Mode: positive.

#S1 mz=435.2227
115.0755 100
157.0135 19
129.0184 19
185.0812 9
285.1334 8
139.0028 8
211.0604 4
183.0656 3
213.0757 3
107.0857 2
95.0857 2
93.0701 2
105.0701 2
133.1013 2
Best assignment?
Ion C20H35O10+, likely [M+H]+ of C20H34O10; structure open. Class: Carboxylic acids and derivatives. tR 482 s.
Peak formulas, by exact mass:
m/z 115.0755 C6H11O2+
m/z 129.0184 C5H5O4+
m/z 157.0135 C6H5O5+
m/z 185.0812 C9H13O4+
m/z 285.1334 C14H21O6+

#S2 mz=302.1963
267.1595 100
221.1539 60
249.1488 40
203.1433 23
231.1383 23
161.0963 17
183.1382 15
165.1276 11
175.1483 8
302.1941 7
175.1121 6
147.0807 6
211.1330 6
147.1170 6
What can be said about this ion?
Ion formula C15H28NO5+; adduct and structure open. tR 482 s.
Peak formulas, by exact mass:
m/z 147.0807 C10H11O+
m/z 147.1170 C11H15+
m/z 161.0963 C11H13O+
m/z 165.1276 C11H17O+
m/z 175.1121 C12H15O+
m/z 175.1483 C13H19+
m/z 183.1382 C11H19O2+
m/z 203.1433 C14H19O+ loss of CH9NO4
m/z 211.1330 C12H19O3+ loss of C3H9NO2
m/z 221.1539 C14H21O2+ loss of CH7NO3
m/z 231.1383 C15H19O2+ loss of H9NO3
m/z 249.1488 C15H21O3+ loss of 2 H2O + NH3
m/z 267.1595 C15H23O4+ loss of H2O + NH3
m/z 302.1941 C15H28NO5+ precursor

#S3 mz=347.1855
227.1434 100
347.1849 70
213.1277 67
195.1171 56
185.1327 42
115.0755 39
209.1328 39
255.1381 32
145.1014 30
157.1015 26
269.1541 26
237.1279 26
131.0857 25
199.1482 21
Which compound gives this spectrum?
Ion formula C20H27O5+; adduct and structure open. tR 483 s.
Peak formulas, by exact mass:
m/z 115.0755 C6H11O2+
m/z 131.0857 C10H11+
m/z 145.1014 C11H13+
m/z 157.1015 C12H13+
m/z 185.1327 C14H17+
m/z 195.1171 C15H15+
m/z 199.1482 C15H19+
m/z 209.1328 C16H17+
m/z 213.1277 C15H17O+
m/z 227.1434 C16H19O+
m/z 237.1279 C17H17O+
m/z 255.1381 C17H19O2+ loss of C3H8O3
m/z 269.1541 C18H21O2+ loss of C2H6O3
m/z 347.1849 C20H27O5+ precursor

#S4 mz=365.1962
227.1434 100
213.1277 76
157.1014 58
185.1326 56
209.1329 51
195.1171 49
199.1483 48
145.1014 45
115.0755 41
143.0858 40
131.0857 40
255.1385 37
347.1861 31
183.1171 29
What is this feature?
Ion C20H29O6+, likely [M+H]+ of C20H28O6; structure open. tR 483 s.
Peak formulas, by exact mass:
m/z 115.0755 C6H11O2+
m/z 131.0857 C10H11+
m/z 143.0858 C11H11+
m/z 145.1014 C11H13+
m/z 157.1014 C12H13+
m/z 183.1171 C14H15+
m/z 185.1326 C14H17+
m/z 195.1171 C15H15+
m/z 199.1483 C15H19+
m/z 213.1277 C15H17O+
m/z 227.1434 C16H19O+
m/z 255.1385 C17H19O2+
m/z 347.1861 C20H27O5+ loss of H2O

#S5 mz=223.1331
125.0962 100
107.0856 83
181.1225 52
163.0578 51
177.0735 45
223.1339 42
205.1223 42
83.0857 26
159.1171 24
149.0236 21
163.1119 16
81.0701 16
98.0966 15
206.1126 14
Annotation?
Ion formula C13H19O3+; adduct and structure open. tR 484 s.
Peak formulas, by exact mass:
m/z 81.0701 C6H9+
m/z 83.0857 C6H11+
m/z 107.0856 C8H11+
m/z 125.0962 C8H13O+ loss of C5H6O2
m/z 159.1171 C12H15+ loss of CH2O2 + H2O
m/z 163.1119 C11H15O+ loss of C2H4O2
m/z 181.1225 C11H17O2+ loss of C2H2O
m/z 205.1223 C13H17O2+ loss of H2O
m/z 223.1339 C13H19O3+ precursor

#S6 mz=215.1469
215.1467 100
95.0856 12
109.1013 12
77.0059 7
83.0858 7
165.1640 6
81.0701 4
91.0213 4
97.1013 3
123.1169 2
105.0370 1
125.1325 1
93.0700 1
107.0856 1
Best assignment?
Ion C12H23OS+, likely [M+H]+ of C12H22OS; structure open. tR 486 s.
Peak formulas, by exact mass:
m/z 77.0059 C2H5OS+
m/z 81.0701 C6H9+
m/z 83.0858 C6H11+
m/z 91.0213 C3H7OS+
m/z 93.0700 C7H9+
m/z 95.0856 C7H11+
m/z 97.1013 C7H13+
m/z 105.0370 C4H9OS+
m/z 107.0856 C8H11+
m/z 109.1013 C8H13+
m/z 123.1169 C9H15+ loss of C3H8OS
m/z 125.1325 C9H17+ loss of C3H6OS
m/z 165.1640 C12H21+ loss of H2OS
m/z 215.1467 C12H23OS+ precursor

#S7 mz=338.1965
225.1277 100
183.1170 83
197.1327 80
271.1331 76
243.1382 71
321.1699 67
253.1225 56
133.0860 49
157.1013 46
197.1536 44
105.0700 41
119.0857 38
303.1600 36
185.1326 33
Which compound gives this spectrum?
Ion C18H28NO5+, likely [M+NH4]+ of C18H24O5; structure open. tR 487 s.
Peak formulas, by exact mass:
m/z 105.0700 C8H9+
m/z 119.0857 C9H11+
m/z 157.1013 C12H13+
m/z 183.1170 C14H15+
m/z 185.1326 C14H17+
m/z 197.1327 C15H17+
m/z 197.1536 C12H21O2+
m/z 225.1277 C16H17O+
m/z 243.1382 C16H19O2+ loss of C2H9NO3
m/z 253.1225 C17H17O2+ loss of CH11NO3
m/z 271.1331 C17H19O3+ loss of CH9NO2
m/z 303.1600 C18H23O4+ loss of H2O + NH3
m/z 321.1699 C18H25O5+ loss of NH3

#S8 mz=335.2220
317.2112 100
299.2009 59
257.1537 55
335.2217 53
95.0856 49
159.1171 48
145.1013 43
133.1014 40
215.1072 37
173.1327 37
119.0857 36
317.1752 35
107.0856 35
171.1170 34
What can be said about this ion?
Best ion formula, uncertain: C20H31O4+. tR 487 s.
Peak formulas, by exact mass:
m/z 95.0856 C7H11+
m/z 107.0856 C8H11+
m/z 119.0857 C9H11+
m/z 133.1014 C10H13+
m/z 145.1013 C11H13+
m/z 159.1171 C12H15+
m/z 171.1170 C13H15+
m/z 173.1327 C13H17+
m/z 257.1537 C17H21O2+ loss of C3H10O2
m/z 299.2009 C20H27O2+ loss of 2 H2O
m/z 317.2112 C20H29O3+ loss of H2O
m/z 335.2217 C20H31O4+ precursor

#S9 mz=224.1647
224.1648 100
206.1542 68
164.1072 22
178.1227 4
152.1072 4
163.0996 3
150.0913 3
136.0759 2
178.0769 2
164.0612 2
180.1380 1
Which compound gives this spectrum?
Ion formula C13H22NO2+; adduct and structure open. tR 489 s.
Peak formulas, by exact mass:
m/z 150.0913 C9H12NO+ loss of C4H10O
m/z 152.1072 C9H14NO+ loss of C4H8O
m/z 164.1072 C10H14NO+ loss of C3H8O
m/z 178.1227 C11H16NO+ loss of C2H6O
m/z 206.1542 C13H20NO+ loss of H2O
m/z 224.1648 C13H22NO2+ precursor

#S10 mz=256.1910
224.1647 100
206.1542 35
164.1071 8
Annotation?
Ion C14H26NO3+, likely [M+H]+ of C14H25NO3; structure open. tR 490 s.
Peak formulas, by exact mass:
m/z 206.1542 C13H20NO+ loss of CH6O2
m/z 224.1647 C13H22NO2+ loss of CH4O

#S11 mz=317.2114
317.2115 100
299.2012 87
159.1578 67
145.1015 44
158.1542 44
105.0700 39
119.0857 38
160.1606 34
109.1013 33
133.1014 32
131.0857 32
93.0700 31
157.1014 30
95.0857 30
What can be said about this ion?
Ion formula C20H29O3+; adduct and structure open. tR 492 s.
Peak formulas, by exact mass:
m/z 93.0700 C7H9+
m/z 95.0857 C7H11+
m/z 105.0700 C8H9+
m/z 109.1013 C8H13+
m/z 119.0857 C9H11+
m/z 131.0857 C10H11+
m/z 133.1014 C10H13+
m/z 145.1015 C11H13+
m/z 157.1014 C12H13+
m/z 299.2012 C20H27O2+ loss of H2O
m/z 317.2115 C20H29O3+ precursor

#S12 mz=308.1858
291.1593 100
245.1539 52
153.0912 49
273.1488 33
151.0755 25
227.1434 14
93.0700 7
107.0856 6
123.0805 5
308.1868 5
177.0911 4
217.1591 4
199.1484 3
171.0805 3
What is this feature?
Ion C17H26NO4+, likely [M+NH4]+ of C17H22O4; structure open. tR 493 s.
Peak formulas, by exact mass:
m/z 93.0700 C7H9+
m/z 107.0856 C8H11+
m/z 123.0805 C8H11O+
m/z 151.0755 C9H11O2+
m/z 153.0912 C9H13O2+
m/z 177.0911 C11H13O2+
m/z 227.1434 C16H19O+ loss of CH7NO3
m/z 245.1539 C16H21O2+ loss of CH5NO2
m/z 273.1488 C17H21O3+ loss of H2O + NH3
m/z 291.1593 C17H23O4+ loss of NH3
m/z 308.1868 C17H26NO4+ precursor

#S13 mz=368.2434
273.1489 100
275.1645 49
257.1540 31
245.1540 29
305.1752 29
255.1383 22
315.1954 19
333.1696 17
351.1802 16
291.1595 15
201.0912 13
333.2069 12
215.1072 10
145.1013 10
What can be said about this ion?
Ion C20H34NO5+, likely [M+NH4]+ of C20H30O5; structure open. tR 494 s.
Peak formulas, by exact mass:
m/z 145.1013 C11H13+
m/z 201.0912 C13H13O2+
m/z 255.1383 C17H19O2+
m/z 257.1540 C17H21O2+
m/z 273.1489 C17H21O3+ loss of C3H13NO2
m/z 275.1645 C17H23O3+ loss of C3H11NO2
m/z 291.1595 C17H23O4+ loss of C3H11NO
m/z 305.1752 C18H25O4+ loss of C2H9NO
m/z 315.1954 C20H27O3+ loss of 2 H2O + NH3
m/z 333.2069 C20H29O4+ loss of H2O + NH3

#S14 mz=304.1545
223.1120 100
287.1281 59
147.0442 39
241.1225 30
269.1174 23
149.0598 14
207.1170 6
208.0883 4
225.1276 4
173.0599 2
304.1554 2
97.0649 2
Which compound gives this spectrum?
Ion C17H22NO4+, likely [M+NH4]+ of C17H18O4; structure open. tR 495 s.
Peak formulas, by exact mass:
m/z 147.0442 C9H7O2+
m/z 149.0598 C9H9O2+
m/z 207.1170 C16H15+ loss of CH7NO4
m/z 223.1120 C16H15O+ loss of CH7NO3
m/z 241.1225 C16H17O2+ loss of CH5NO2
m/z 269.1174 C17H17O3+ loss of H2O + NH3
m/z 287.1281 C17H19O4+ loss of NH3
m/z 304.1554 C17H22NO4+ precursor

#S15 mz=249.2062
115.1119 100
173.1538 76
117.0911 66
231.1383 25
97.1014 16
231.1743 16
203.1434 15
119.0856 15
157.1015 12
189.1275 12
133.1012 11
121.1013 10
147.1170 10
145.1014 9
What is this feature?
Ion C13H29O4+, likely [M+H]+ of C13H28O4; structure open. Class: Organooxygen compounds. tR 495 s.
Peak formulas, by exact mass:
m/z 97.1014 C7H13+
m/z 115.1119 C7H15O+
m/z 117.0911 C6H13O2+
m/z 119.0856 C9H11+
m/z 121.1013 C9H13+
m/z 133.1012 C10H13+
m/z 147.1170 C11H15+
m/z 173.1538 C10H21O2+ loss of C3H8O2

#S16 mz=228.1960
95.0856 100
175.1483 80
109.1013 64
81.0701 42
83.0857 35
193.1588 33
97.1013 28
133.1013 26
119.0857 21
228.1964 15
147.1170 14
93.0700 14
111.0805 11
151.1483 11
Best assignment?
Ion formula C13H26NO2+; adduct and structure open. Class: Fatty Acyls. tR 497 s.
Peak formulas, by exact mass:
m/z 81.0701 C6H9+
m/z 83.0857 C6H11+
m/z 93.0700 C7H9+
m/z 95.0856 C7H11+
m/z 97.1013 C7H13+
m/z 109.1013 C8H13+
m/z 111.0805 C7H11O+
m/z 119.0857 C9H11+
m/z 133.1013 C10H13+ loss of C3H13NO2
m/z 147.1170 C11H15+ loss of C2H11NO2
m/z 151.1483 C11H19+ loss of C2H7NO2
m/z 175.1483 C13H19+ loss of 2 H2O + NH3
m/z 193.1588 C13H21O+ loss of H2O + NH3
m/z 228.1964 C13H26NO2+ precursor

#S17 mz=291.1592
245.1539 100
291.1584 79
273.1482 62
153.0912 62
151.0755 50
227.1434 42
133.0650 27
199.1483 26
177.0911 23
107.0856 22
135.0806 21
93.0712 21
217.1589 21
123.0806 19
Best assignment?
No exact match. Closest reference: artemisinin, CC1CCC2C(C)C(=O)OC3OC4(C)CCC1C32OO4 ([M+H-H2O]+ 265.1434), shifted by +26.0157 (+C2H2). That gives C17H23O4+. The formula is firmer than the structure. tR 497 s.
Peak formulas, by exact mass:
m/z 107.0856 C8H11+
m/z 123.0806 C8H11O+
m/z 135.0806 C9H11O+
m/z 151.0755 C9H11O2+
m/z 177.0911 C11H13O2+
m/z 199.1483 C15H19+ loss of C2H4O4
m/z 217.1589 C15H21O+ loss of C2H2O3
m/z 227.1434 C16H19O+ loss of CH2O2 + H2O
m/z 245.1539 C16H21O2+ loss of CH2O2
m/z 273.1482 C17H21O3+ loss of H2O
m/z 291.1584 C17H23O4+ precursor

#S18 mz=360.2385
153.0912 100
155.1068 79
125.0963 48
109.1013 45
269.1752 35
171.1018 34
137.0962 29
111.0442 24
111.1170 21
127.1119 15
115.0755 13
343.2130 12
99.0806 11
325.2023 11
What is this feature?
Ion formula C18H34NO6+; adduct and structure open. tR 499 s.
Peak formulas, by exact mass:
m/z 99.0806 C6H11O+
m/z 109.1013 C8H13+
m/z 111.0442 C6H7O2+
m/z 111.1170 C8H15+
m/z 115.0755 C6H11O2+
m/z 125.0963 C8H13O+
m/z 127.1119 C8H15O+
m/z 137.0962 C9H13O+
m/z 153.0912 C9H13O2+
m/z 155.1068 C9H15O2+
m/z 171.1018 C9H15O3+
m/z 269.1752 C15H25O4+ loss of C3H9NO2
m/z 325.2023 C18H29O5+ loss of H2O + NH3
m/z 343.2130 C18H31O6+ loss of NH3

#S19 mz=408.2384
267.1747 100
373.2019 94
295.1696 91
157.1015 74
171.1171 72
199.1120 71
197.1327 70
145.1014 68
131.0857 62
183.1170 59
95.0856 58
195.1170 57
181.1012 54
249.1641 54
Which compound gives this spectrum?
Ion C22H34NO6+, likely [M+NH4]+ of C22H30O6; structure open. tR 501 s.
Peak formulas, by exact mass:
m/z 95.0856 C7H11+
m/z 131.0857 C10H11+
m/z 145.1014 C11H13+
m/z 157.1015 C12H13+
m/z 171.1171 C13H15+
m/z 181.1012 C14H13+
m/z 183.1170 C14H15+
m/z 195.1170 C15H15+
m/z 197.1327 C15H17+
m/z 199.1120 C14H15O+
m/z 249.1641 C19H21+
m/z 267.1747 C19H23O+
m/z 295.1696 C20H23O2+
m/z 373.2019 C22H29O5+ loss of H2O + NH3

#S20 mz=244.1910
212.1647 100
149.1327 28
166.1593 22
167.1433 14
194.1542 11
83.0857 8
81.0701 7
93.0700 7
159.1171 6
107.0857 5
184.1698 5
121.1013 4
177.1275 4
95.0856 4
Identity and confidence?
Ion C13H26NO3+, likely [M+H]+ of C13H25NO3; structure open. Class: Fatty Acyls. tR 502 s.
Peak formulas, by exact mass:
m/z 81.0701 C6H9+
m/z 83.0857 C6H11+
m/z 93.0700 C7H9+
m/z 95.0856 C7H11+
m/z 107.0857 C8H11+
m/z 121.1013 C9H13+
m/z 149.1327 C11H17+ loss of C2H9NO3
m/z 159.1171 C12H15+ loss of CH11NO3
m/z 166.1593 C11H20N+ loss of C2H6O3
m/z 167.1433 C11H19O+ loss of C2H7NO2
m/z 177.1275 C12H17O+ loss of CH9NO2
m/z 184.1698 C11H22NO+ loss of C2H4O2
m/z 194.1542 C12H20NO+ loss of CH6O2
m/z 212.1647 C12H22NO2+ loss of CH4O

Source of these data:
Source given for the study: environmental samples
MS platform: Q Exactive
Study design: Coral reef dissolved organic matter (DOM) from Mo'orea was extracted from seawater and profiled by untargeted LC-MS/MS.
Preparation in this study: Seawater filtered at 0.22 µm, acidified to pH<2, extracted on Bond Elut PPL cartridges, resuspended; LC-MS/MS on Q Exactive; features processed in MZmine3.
Method: Q Exactive LC-MS/MS, PPL extract
Material: seawater DOM (PPL extract)
Setting: coral reef, Mo'orea
Dataset: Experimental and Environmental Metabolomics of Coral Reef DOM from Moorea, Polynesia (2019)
